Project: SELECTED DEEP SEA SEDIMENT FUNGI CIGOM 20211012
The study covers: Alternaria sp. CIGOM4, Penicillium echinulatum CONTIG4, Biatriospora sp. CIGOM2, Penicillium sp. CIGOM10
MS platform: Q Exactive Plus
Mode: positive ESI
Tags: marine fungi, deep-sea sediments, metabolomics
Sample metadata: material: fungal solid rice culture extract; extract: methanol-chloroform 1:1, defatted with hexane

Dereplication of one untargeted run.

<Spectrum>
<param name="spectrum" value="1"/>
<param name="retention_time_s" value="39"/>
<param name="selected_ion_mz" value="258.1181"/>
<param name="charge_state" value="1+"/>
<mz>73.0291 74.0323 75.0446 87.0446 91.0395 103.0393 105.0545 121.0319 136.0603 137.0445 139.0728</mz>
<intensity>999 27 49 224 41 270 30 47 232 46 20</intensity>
<label>"C3H5O2+" "" "C3H7O2+" "C4H7O2+" "C3H7O3+" "C4H7O3+" "" "" "C4H10NO4+" "C4H9O5+" ""</label>
</Spectrum>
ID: Ion formula C8H20NO8+; adduct and structure open. This ion alone may not settle the call.

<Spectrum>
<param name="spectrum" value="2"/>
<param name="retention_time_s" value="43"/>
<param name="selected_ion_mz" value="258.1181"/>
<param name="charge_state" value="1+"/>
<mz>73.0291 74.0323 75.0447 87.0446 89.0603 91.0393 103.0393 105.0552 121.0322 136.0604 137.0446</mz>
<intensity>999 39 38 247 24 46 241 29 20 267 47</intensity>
<label>"C3H5O2+" "" "" "C4H7O2+" "" "C3H7O3+" "C4H7O3+" "" "" "C4H10NO4+" "C4H9O5+"</label>
</Spectrum>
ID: Ion formula C8H20NO8+; adduct and structure open. This ion alone may not settle the call.

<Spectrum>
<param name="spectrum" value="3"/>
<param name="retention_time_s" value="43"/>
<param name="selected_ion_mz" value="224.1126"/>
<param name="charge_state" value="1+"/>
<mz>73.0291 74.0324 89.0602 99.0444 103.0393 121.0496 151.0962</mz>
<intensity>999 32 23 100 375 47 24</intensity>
<label>"C3H5O2+" "" "" "C5H7O2+" "C4H7O3+" "C4H9O4+" ""</label>
</Spectrum>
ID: Ion C8H18NO6+, likely [M+NH4]+ of C8H14O6; structure open.

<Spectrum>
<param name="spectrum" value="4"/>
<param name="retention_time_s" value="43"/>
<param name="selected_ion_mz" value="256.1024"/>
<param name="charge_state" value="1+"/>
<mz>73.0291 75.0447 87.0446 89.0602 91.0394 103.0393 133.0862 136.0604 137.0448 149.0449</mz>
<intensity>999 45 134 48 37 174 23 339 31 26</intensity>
<label>"C3H5O2+" "C3H7O2+" "C4H7O2+" "C4H9O2+" "" "C4H7O3+" "" "" "" ""</label>
</Spectrum>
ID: Ion formula C8H18NO8+; adduct and structure open.

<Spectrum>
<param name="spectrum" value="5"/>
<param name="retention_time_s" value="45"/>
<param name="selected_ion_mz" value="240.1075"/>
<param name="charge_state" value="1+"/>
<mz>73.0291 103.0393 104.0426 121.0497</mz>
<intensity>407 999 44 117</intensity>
<label>"C3H5O2+" "C4H7O3+" "" "C4H9O4+"</label>
</Spectrum>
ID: Ion C8H18NO7+, likely [M+NH4]+ of C8H14O7; structure open.
Ranked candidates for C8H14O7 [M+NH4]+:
acetyloxymethoxymethoxymethoxymethyl acetate, CC(=O)OCOCOCOCOC(C)=O, p=26%
O=C(CCO)OCOCOC(=O)CCO (in silico), p=3%
O=CC(OCCO)OC(C=O)OCCO, p=3%
none of these, p=68%

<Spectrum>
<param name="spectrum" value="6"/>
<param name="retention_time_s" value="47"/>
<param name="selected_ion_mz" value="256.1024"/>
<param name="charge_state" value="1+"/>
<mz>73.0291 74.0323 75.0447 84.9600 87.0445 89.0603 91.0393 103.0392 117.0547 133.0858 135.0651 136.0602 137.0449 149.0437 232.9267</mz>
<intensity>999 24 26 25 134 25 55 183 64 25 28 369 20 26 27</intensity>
<label>"C3H5O2+" "" "" "" "C4H7O2+" "" "C3H7O3+" "C4H7O3+" "C5H9O3+" "" "" "" "" "" ""</label>
</Spectrum>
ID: Ion formula C8H18NO8+; adduct and structure open.

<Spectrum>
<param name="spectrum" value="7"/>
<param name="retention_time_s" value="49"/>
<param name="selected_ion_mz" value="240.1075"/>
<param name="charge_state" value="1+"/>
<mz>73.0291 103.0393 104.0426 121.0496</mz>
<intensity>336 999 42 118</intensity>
<label>"C3H5O2+" "C4H7O3+" "" "C4H9O4+"</label>
</Spectrum>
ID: Ion C8H18NO7+, likely [M+NH4]+ of C8H14O7; structure open.
Ranked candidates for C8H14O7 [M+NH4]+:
acetyloxymethoxymethoxymethoxymethyl acetate, CC(=O)OCOCOCOCOC(C)=O, p=26%
O=C(CCO)OCOCOC(=O)CCO (in silico), p=3%
O=CC(OCCO)OC(C=O)OCCO, p=3%
none of these, p=68%

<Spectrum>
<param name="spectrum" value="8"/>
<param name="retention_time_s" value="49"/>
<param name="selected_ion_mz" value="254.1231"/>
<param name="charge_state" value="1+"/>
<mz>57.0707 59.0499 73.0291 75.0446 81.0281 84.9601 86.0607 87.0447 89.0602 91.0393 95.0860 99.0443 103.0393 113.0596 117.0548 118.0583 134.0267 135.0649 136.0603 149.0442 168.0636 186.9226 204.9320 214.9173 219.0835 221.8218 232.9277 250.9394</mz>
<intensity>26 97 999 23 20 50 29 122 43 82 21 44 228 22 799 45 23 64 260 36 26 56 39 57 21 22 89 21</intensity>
<label>"" "C3H7O+" "C3H5O2+" "" "" "" "" "C4H7O2+" "C4H9O2+" "C3H7O3+" "" "C5H7O2+" "C4H7O3+" "" "C5H9O3+" "" "" "C5H11O4+" "" "" "" "" "" "" "" "" "" ""</label>
</Spectrum>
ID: Ion formula C9H20NO7+; adduct and structure open.

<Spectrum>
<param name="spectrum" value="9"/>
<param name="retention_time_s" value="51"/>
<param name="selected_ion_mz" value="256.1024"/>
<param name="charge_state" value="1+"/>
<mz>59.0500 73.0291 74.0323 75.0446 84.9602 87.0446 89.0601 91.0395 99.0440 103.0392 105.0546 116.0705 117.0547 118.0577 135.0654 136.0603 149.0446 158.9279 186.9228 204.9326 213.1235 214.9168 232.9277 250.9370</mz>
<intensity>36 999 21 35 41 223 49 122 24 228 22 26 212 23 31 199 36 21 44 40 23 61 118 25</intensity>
<label>"" "C3H5O2+" "" "" "" "C4H7O2+" "C4H9O2+" "C3H7O3+" "" "C4H7O3+" "" "" "C5H9O3+" "" "" "" "" "" "" "" "" "" "" ""</label>
</Spectrum>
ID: Ion C8H18NO8+, likely [M+NH4]+ of C8H14O8; structure open.

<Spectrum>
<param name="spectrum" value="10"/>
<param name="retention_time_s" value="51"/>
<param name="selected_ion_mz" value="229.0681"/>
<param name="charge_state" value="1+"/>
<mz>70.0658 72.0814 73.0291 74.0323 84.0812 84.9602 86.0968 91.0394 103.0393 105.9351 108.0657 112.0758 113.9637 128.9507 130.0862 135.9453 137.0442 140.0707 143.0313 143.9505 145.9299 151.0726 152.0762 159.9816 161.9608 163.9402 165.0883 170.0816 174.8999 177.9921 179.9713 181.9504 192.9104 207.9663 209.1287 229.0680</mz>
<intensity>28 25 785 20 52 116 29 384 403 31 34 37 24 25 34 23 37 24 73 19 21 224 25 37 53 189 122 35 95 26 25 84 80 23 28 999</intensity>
<label>"" "" "C3H5O2+" "" "" "" "" "C3H7O3+" "C4H7O3+" "" "" "" "" "" "" "" "C4H9O5+" "" "C4H8NaO4+" "" "" "C7H12NaO2+" "" "" "" "" "" "" "" "" "" "" "" "" "" "precursor"</label>
</Spectrum>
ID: Ion C8H14NaO6+, likely [M+Na]+ of C8H14O6; structure open. This ion alone may not settle the call.

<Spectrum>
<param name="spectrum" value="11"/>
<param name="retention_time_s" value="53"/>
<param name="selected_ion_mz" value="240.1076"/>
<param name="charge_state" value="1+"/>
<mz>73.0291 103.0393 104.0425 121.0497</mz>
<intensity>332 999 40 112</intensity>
<label>"C3H5O2+" "C4H7O3+" "" "C4H9O4+"</label>
</Spectrum>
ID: Ion C8H18NO7+, likely [M+NH4]+ of C8H14O7; structure open.
Ranked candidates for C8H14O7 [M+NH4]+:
acetyloxymethoxymethoxymethoxymethyl acetate, CC(=O)OCOCOCOCOC(C)=O, p=26%
O=C(CCO)OCOCOC(=O)CCO (in silico), p=3%
O=CC(OCCO)OC(C=O)OCCO, p=3%
none of these, p=68%

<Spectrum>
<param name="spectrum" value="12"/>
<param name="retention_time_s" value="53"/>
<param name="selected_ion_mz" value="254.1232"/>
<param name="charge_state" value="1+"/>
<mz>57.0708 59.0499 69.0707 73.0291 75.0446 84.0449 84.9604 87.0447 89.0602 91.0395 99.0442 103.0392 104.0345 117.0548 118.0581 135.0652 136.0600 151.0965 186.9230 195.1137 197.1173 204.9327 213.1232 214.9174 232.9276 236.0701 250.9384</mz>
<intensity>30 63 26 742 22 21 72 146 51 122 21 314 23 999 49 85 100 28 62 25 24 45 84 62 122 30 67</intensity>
<label>"" "C3H7O+" "" "C3H5O2+" "" "" "" "C4H7O2+" "C4H9O2+" "C3H7O3+" "" "C4H7O3+" "" "C5H9O3+" "" "C5H11O4+" "" "" "" "" "" "" "" "" "" "" ""</label>
</Spectrum>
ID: Ion C9H20NO7+, likely [M+NH4]+ of C9H16O7; structure open.

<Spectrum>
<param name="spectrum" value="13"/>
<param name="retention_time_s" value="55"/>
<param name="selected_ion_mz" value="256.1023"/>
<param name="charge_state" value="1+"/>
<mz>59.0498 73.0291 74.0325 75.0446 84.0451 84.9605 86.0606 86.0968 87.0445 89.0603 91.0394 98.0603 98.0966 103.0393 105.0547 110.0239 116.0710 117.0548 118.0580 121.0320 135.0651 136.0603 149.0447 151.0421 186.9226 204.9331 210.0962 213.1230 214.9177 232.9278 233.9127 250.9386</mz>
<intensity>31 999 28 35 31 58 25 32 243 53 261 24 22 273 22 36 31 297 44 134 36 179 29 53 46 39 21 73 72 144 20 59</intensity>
<label>"" "C3H5O2+" "" "" "" "" "" "" "C4H7O2+" "C4H9O2+" "C3H7O3+" "" "" "C4H7O3+" "" "" "" "C5H9O3+" "" "" "" "" "" "" "" "" "" "" "" "" "" ""</label>
</Spectrum>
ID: Ion C8H18NO8+, likely [M+NH4]+ of C8H14O8; structure open.

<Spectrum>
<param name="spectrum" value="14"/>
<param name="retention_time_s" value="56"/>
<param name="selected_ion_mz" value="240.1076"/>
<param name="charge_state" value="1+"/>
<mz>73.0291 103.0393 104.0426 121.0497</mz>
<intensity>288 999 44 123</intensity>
<label>"C3H5O2+" "C4H7O3+" "" "C4H9O4+"</label>
</Spectrum>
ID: Ion C8H18NO7+, likely [M+NH4]+ of C8H14O7; structure open.
Ranked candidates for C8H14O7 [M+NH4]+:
acetyloxymethoxymethoxymethoxymethyl acetate, CC(=O)OCOCOCOCOC(C)=O, p=26%
O=C(CCO)OCOCOC(=O)CCO (in silico), p=3%
O=CC(OCCO)OC(C=O)OCCO, p=3%
none of these, p=68%

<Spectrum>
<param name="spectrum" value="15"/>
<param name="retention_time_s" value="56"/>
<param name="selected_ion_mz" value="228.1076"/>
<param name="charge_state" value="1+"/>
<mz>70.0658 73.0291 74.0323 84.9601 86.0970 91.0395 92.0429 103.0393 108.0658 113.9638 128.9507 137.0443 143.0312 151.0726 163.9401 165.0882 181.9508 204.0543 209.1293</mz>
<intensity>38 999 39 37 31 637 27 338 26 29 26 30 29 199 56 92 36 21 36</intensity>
<label>"" "C3H5O2+" "" "" "" "C3H7O3+" "" "C4H7O3+" "" "" "" "" "" "" "" "" "" "" ""</label>
</Spectrum>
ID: Ion C7H18NO7+, likely [M+NH4]+ of C7H14O7; structure open.

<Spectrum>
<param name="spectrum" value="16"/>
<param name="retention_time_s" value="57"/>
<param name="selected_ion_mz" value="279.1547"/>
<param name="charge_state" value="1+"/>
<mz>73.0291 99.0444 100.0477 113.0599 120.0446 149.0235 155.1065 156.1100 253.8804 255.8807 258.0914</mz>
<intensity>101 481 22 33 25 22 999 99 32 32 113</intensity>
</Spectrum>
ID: No confident match or formula.

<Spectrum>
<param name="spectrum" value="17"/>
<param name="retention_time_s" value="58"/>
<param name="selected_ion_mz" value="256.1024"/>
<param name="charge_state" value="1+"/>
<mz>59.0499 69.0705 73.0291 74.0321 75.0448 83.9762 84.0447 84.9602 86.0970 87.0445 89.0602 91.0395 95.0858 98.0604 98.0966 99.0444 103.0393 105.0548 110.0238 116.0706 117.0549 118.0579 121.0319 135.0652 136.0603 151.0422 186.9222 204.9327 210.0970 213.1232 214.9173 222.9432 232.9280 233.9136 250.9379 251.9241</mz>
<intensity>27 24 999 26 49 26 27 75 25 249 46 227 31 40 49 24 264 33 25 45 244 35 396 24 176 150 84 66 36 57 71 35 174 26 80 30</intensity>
<label>"" "" "C3H5O2+" "" "C3H7O2+" "" "" "" "" "C4H7O2+" "C4H9O2+" "C3H7O3+" "" "" "" "" "C4H7O3+" "" "" "" "C5H9O3+" "" "" "" "" "" "" "" "" "" "" "" "" "" "" ""</label>
</Spectrum>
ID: Ion C8H18NO8+, likely [M+NH4]+ of C8H14O8; structure open.

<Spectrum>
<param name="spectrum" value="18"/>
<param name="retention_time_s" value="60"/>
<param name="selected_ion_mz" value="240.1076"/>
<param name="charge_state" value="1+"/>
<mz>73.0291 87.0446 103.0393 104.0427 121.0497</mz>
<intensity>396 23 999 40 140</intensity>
<label>"C3H5O2+" "" "C4H7O3+" "" "C4H9O4+"</label>
</Spectrum>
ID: Ion C8H18NO7+, likely [M+NH4]+ of C8H14O7; structure open.
Ranked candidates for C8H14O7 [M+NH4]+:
acetyloxymethoxymethoxymethoxymethyl acetate, CC(=O)OCOCOCOCOC(C)=O, p=26%
O=C(CCO)OCOCOC(=O)CCO (in silico), p=3%
O=CC(OCCO)OC(C=O)OCCO, p=3%
none of these, p=68%
